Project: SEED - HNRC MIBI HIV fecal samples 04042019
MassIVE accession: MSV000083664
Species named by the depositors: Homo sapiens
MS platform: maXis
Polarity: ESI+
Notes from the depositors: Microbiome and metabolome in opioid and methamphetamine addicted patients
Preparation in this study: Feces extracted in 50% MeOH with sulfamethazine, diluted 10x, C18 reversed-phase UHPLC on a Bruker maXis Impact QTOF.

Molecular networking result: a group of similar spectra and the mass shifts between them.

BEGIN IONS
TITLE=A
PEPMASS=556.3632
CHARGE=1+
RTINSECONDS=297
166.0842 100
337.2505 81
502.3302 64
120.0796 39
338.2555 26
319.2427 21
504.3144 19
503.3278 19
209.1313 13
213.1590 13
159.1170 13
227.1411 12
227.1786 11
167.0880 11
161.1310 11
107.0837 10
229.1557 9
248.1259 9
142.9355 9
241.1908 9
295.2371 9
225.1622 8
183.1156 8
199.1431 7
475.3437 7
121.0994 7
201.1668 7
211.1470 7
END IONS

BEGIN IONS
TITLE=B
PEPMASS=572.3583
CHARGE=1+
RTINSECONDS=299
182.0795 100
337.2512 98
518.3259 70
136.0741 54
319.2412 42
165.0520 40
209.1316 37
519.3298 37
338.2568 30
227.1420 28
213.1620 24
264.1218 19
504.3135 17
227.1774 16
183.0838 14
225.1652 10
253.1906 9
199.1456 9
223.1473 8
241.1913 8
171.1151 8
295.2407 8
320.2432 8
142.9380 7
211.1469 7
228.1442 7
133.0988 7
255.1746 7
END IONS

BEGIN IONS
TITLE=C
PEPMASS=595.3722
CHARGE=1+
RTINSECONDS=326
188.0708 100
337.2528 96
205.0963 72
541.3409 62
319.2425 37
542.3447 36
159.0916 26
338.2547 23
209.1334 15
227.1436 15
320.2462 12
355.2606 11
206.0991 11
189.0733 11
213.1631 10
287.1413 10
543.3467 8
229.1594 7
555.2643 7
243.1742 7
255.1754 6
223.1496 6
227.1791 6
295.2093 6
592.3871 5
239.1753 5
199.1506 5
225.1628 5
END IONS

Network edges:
C - A: 39.0090 (+C2HN)
B - A: 15.9951 (+O)

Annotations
C: [M+H]+, C35H50N2O6, CC(CCC(=O)NC(Cc1c[nH]c2ccccc12)C(=O)O)C1CCC2C3C(O)CC4CC(O)CCC4(C)C3CC(O)C12C, Trp-CA [level 2]
A: Formula C33H49NO6, ion [M+H]+. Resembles Phe-CA (CC(CCC(=O)NC(Cc1ccccc1)C(=O)O)C1CCC2C3C(O)CC4CC(O)CCC4(C)C3CC(O)C12C) but not peak for peak; possibly an isomer.
B: Level 2: Tyr-CA | C33H49NO7 | [M+H]+ | CC12C(O)CC3C(C(O)CC4CC(O)CCC43C)C1CCC2C(C)CCC(=O)NC(Cc1ccc(O)cc1)C(=O)O
